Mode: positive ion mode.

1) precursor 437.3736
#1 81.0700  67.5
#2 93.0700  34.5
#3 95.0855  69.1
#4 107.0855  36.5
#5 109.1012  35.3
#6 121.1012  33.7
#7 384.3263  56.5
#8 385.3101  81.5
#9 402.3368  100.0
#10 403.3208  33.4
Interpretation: C26H49N2O3+ fits the precursor and fragments; [M+H]+ of C26H48N2O3. Structure not assigned. It comes off at 756 s.

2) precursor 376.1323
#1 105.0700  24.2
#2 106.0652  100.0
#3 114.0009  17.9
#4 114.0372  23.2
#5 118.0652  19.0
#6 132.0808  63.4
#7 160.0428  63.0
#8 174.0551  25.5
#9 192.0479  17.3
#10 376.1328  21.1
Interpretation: Likely formula C18H21N3O4S ([M+H]+, ion C18H22N3O4S+). It comes off at 687 s.

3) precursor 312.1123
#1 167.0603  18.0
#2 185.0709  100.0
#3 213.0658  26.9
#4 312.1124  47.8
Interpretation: Likely formula C20H13N3O ([M+H]+, ion C20H14N3O+). It comes off at 716 s.
Candidates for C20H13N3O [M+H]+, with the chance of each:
0.16 (1H-Indol-3-yl)(9H-pyrido[3,4-b]indol-1-yl)methanone, O=C(c1c[nH]c2ccccc12)c1nccc2c1[nH]c1ccccc12
0.10 Marinoquinoline F, O=C(c1c[nH]c2ccccc12)c1nc2ccccc2c2cc[nH]c12
0.74 not listed

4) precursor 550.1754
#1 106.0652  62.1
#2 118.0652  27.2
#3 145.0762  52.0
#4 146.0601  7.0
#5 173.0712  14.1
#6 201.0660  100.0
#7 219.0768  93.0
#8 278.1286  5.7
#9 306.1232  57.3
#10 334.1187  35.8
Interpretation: Level 3: related to the [M+H]+ ion of Apalcillin, CC1(C)SC2C(NC(=O)C(NC(=O)c3c[nH]c4cccnc4c3=O)c3ccccc3)C(=O)N2C1C(=O)O, with +C2H4 (+28.0313 Da). Ion C27H28N5O6S+, neutral C27H27N5O6S. The link is tentative. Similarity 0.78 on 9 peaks. It comes off at 704 s.

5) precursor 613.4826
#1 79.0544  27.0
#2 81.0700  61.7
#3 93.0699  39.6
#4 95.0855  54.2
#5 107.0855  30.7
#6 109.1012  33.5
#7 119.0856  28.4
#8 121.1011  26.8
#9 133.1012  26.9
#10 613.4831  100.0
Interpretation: Composition C39H65O5+; not identified further. Class: Glycerolipids. It comes off at 759 s.

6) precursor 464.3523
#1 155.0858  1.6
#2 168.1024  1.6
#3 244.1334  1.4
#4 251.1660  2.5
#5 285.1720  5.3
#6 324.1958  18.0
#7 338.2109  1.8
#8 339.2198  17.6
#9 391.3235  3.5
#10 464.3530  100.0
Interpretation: Fragment formulas: 338.2109 C22H28NO2+, 324.1958 C21H26NO2+, 244.1334 C15H18NO2+, 168.1024 C9H14NO2+, 155.0858 C12H11+. C31H46NO2+ fits the precursor and fragments; [M+H]+ of C31H45NO2. Structure not assigned. It comes off at 775 s.

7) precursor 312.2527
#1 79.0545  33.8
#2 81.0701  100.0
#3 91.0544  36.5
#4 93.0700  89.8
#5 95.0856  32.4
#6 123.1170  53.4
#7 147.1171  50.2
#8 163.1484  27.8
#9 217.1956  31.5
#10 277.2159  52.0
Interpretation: Composition C18H34NO3+; not identified further. It comes off at 708 s.

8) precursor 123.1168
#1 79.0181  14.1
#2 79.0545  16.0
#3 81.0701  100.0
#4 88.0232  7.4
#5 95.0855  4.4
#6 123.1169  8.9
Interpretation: Composition C9H15+; not identified further. It comes off at 707 s.

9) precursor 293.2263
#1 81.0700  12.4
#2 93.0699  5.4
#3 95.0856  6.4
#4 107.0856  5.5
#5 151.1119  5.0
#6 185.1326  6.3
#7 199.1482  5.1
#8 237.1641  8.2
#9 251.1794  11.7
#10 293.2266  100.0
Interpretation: Assigned ions: 251.1794 C19H23+, 237.1641 C18H21+, 185.1326 C14H17+, 107.0856 C8H11+, 95.0856 C7H11+, 81.0700 C6H9+. Composition C22H29+; not identified further. It comes off at 683 s.

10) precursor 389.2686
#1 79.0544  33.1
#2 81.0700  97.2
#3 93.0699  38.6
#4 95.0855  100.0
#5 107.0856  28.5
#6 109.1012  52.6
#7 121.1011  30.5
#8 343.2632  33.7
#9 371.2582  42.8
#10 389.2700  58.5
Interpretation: Composition C24H37O4+; not identified further. It comes off at 717 s.

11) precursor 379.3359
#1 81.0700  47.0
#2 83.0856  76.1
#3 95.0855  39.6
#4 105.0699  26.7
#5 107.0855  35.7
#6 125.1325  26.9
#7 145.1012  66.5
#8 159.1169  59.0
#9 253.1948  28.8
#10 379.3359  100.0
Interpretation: Composition C28H43+; not identified further. Class: Steroids and steroid derivatives. It comes off at 759 s.

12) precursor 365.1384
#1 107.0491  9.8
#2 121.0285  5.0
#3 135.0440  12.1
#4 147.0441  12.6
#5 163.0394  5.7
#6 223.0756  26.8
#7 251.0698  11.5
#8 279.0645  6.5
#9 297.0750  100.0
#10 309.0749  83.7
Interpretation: Fragments: 309.0749 C18H13O5+, 297.0750 C17H13O5+, 251.0698 C16H11O3+, 223.0756 C15H11O2+, 147.0441 C9H7O2+, 135.0440 C8H7O2+. Likely formula C22H20O5 ([M+H]+, ion C22H21O5+). It comes off at 756 s.

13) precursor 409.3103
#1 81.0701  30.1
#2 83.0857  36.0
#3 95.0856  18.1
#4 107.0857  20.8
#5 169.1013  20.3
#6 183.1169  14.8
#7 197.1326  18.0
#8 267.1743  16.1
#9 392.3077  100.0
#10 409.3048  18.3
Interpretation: Peaks explained: 197.1326 C15H17+, 169.1013 C13H13+, 107.0857 C8H11+, 95.0856 C7H11+, 83.0857 C6H11+, 81.0701 C6H9+. Composition C28H41O2+; not identified further. It comes off at 693 s.

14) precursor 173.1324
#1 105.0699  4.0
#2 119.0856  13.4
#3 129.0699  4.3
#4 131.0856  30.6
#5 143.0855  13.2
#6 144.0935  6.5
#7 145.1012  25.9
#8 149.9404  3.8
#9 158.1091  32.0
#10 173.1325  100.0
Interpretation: Fragments: 145.1012 C11H13+, 143.0855 C11H11+, 131.0856 C10H11+, 119.0856 C9H11+. Composition C13H17+; not identified further. It comes off at 747 s.

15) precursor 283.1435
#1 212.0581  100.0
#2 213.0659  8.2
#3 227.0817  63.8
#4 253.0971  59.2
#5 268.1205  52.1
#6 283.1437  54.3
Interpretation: Best ion formula, uncertain: C17H19N2O2+. It comes off at 709 s.

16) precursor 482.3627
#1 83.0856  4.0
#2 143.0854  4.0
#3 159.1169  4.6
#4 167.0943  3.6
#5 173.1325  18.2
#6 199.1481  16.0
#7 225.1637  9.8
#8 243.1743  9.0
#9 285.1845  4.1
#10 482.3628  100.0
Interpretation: The ion is best explained as C31H48NO3+. It comes off at 745 s.

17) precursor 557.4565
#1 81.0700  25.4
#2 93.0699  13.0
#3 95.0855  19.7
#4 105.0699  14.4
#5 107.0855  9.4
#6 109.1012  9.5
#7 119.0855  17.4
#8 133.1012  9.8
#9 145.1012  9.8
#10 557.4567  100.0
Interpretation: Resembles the [M+H]+ spectrum of DG 36:6 (m/z 613.4827); the precursor differs by -C3H4O. Ion C36H61O4+, neutral C36H60O4. The scaffold is a hypothesis. It comes off at 731 s.

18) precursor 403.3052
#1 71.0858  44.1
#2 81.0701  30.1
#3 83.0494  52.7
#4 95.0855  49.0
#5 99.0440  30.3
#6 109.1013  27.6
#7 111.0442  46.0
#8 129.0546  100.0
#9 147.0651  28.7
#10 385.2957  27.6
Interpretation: Likely formula C22H42O6 ([M+H]+, ion C22H43O6+). It comes off at 778 s.
Candidates, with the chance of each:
0.28 Span 40, CCCCCCCCCCCCCCCC(=O)OCC(O)C1OCC(O)C1O as [M+H]+
0.18 CCCCCCCCCCCCCCCC(=O)OC(CO)C(O)C(O)C(O)CO as [M+H-H2O]+
0.18 CCCCCCCCCCCCCCCC(=O)OC(C(O)CO)C(O)C(O)CO as [M+H-H2O]+
0.10 2,3,4,5,6-pentahydroxyhexyl hexadecanoate, CCCCCCCCCCCCCCCC(=O)OCC(O)C(O)C(O)C(O)CO as [M+H-H2O]+
0.26 not listed

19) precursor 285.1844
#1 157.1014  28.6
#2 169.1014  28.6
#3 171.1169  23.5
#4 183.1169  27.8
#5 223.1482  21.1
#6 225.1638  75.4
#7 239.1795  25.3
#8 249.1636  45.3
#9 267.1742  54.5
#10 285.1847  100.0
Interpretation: Composition C19H25O2+; not identified further. It comes off at 744 s.

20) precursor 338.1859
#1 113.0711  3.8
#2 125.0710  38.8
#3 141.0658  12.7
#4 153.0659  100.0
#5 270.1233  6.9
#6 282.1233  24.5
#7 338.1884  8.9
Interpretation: Likely formula C20H23N3O2 ([M+H]+, ion C20H24N3O2+). It comes off at 735 s.
Candidates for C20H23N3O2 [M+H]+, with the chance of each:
0.50 Astepyrazinol A, COc1nc(C)c(=O)[nH]c1Cc1c[nH]c2c(CC=C(C)C)cccc12
0.50 not listed

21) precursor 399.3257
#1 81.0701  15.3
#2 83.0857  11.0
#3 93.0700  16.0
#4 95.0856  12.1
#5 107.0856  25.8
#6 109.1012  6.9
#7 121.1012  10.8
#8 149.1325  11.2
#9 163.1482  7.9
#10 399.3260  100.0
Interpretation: Assigned ions: 107.0856 C8H11+, 95.0856 C7H11+, 93.0700 C7H9+, 81.0701 C6H9+. Composition C27H43O2+; not identified further. It comes off at 774 s.

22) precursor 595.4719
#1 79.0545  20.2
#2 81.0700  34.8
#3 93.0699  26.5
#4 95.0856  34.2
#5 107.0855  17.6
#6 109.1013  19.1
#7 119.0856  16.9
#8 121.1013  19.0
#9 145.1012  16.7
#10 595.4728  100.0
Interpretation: Fragment formulas: 95.0856 C7H11+, 81.0700 C6H9+. Composition C39H63O4+; not identified further. Class: Glycerolipids. It comes off at 780 s.

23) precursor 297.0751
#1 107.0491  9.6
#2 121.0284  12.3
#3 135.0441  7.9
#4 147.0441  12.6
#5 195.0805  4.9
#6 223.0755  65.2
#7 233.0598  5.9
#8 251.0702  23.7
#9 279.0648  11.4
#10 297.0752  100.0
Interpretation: Level 2: C17H12O5 | [M+H]+ | O=C1OC(=Cc2ccc(O)cc2)C(=O)C1c1ccc(O)cc1 No standard was run, so an isomer is possible. It comes off at 695 s.

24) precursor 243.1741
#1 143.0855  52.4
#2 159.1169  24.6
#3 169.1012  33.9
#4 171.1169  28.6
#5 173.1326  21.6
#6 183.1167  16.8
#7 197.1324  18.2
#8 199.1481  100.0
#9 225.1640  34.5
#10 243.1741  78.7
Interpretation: Composition C17H23O+; not identified further. It comes off at 749 s.

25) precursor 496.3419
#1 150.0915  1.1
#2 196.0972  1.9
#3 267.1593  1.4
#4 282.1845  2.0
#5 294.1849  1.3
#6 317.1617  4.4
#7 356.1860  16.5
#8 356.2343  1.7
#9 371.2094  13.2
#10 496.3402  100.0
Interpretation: Fragments: 356.1860 C21H26NO4+, 282.1845 C19H24NO+, 267.1593 C15H23O4+, 196.0972 C10H14NO3+. Formula only (level 4): C31H45NO4, [M+H]+. It comes off at 732 s.

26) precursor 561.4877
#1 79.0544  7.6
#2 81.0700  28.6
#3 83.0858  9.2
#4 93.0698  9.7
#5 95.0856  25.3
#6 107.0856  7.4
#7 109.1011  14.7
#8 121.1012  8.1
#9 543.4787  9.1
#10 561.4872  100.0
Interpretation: Main product ions: 109.1011 C8H13+, 95.0856 C7H11+, 81.0700 C6H9+. Composition C36H65O4+; not identified further. Class: Fatty Acyls. It comes off at 764 s.

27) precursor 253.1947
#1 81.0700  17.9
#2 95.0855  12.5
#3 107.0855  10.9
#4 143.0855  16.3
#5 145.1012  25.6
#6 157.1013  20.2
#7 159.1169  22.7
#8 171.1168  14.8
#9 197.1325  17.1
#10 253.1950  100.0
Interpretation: Composition C19H25+; not identified further. It comes off at 758 s.

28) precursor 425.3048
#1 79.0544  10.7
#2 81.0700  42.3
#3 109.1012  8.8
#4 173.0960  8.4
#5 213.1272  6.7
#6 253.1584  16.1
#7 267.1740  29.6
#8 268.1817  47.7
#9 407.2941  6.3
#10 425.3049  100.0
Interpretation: Composition C28H41O3+; not identified further. Class: Steroids and steroid derivatives. It comes off at 771 s.

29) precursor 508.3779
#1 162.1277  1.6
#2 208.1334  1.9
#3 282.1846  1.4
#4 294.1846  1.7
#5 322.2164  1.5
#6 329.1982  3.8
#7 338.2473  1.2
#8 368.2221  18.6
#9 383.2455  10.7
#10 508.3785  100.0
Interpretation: Best ion formula, uncertain: C33H50NO3+. It comes off at 746 s.

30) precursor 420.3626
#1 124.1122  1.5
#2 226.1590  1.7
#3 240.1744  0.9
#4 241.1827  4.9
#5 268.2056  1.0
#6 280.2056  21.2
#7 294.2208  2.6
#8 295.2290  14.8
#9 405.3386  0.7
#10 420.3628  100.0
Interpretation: Peaks explained: 294.2208 C21H28N+, 280.2056 C20H26N+. Best ion formula, uncertain: C30H46N+. It comes off at 703 s.

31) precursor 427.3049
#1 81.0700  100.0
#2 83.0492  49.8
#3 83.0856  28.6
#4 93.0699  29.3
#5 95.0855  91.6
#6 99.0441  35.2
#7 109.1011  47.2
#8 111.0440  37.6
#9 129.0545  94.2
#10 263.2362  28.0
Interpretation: Likely formula C24H42O6 ([M+H]+, ion C24H43O6+). Class: Fatty Acyls. It comes off at 748 s.
Candidates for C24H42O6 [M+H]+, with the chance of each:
0.20 CCCCCC=CCC=CCCCCCCCC(=O)OCC(O)C1OCC(O)C1O
0.04 CCCCCC=CCC=CCCCCCCCC(=O)OC(CO)C1OCC(O)C1O
0.04 CCCCCCC(O)CC=CCCCCCCCC(=O)OC1COC2C(O)COC12
0.72 not listed

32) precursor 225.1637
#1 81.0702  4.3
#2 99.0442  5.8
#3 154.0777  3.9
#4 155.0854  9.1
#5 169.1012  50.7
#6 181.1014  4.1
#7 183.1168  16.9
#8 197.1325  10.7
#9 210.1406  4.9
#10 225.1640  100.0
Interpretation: Assigned ions: 197.1325 C15H17+, 183.1168 C14H15+, 169.1012 C13H13+, 155.0854 C12H11+. Composition C17H21+; not identified further. It comes off at 747 s.

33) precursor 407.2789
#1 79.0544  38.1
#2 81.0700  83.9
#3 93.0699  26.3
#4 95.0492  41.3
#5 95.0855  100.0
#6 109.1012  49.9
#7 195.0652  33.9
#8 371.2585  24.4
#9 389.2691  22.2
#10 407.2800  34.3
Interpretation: Best ion formula, uncertain: C24H39O5+. It comes off at 716 s.

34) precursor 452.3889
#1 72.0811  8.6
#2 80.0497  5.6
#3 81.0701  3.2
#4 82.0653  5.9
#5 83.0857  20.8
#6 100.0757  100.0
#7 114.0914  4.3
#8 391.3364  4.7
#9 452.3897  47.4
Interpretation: Best ion formula, uncertain: C31H50NO+. It comes off at 705 s.

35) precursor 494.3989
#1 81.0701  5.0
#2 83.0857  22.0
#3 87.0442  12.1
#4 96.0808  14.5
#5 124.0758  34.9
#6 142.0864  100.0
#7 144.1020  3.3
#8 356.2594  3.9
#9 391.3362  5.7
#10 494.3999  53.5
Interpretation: Fragments: 142.0864 C7H12NO2+, 124.0758 C7H10NO+. Precursor ion composition C33H52NO2+; no structure assigned. It comes off at 706 s.

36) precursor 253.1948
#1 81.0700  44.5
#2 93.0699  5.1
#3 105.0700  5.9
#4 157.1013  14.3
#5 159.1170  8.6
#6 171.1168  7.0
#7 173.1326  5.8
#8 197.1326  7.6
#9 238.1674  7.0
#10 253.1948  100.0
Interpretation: Fragment formulas: 197.1326 C15H17+, 159.1170 C12H15+, 157.1013 C12H13+, 81.0700 C6H9+. Composition C19H25+; not identified further. It comes off at 682 s.
Candidates, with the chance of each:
0.16 CC12CCC(O)CC1=CC=C1C2CCC2(C)C(O)CCC12 as [M+H-2H2O]+
0.05 CC12C=CCC1C1CC(O)C3=CC(O)CCC3(C)C1CC2 as [M+H-2H2O]+
0.04 CC12CCC=CC1=CCC1C2=CCC2(C)C(O)CCC12 as [M+H-H2O]+
0.04 CC12CCC=CC1=CC(O)C1C2CCC2(C)C(O)CCC12 as [M+H-2H2O]+ (in silico)
0.71 not listed

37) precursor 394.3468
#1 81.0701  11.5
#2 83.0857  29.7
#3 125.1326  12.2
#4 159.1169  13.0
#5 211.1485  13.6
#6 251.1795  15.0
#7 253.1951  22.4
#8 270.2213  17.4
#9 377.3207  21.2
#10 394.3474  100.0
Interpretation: Assigned ions: 377.3207 C28H41+, 270.2213 C19H28N+, 253.1951 C19H25+, 251.1795 C19H23+, 211.1485 C16H19+, 83.0857 C6H11+. Composition C28H44N+; not identified further. Class: Steroids and steroid derivatives. It comes off at 704 s.

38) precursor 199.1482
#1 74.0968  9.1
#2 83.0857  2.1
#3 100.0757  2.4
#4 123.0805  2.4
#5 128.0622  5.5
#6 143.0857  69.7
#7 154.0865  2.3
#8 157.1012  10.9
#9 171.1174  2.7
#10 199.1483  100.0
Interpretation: Composition C15H19+; not identified further. It comes off at 776 s.

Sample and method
Organism: Ampelomyces
Instrument: Q Exactive
Material: fungal Mycelia
Extract: methanol-water (1:1)
Method: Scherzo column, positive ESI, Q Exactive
Time: 1 month
Title: Tomato Endophyte Positive Mode
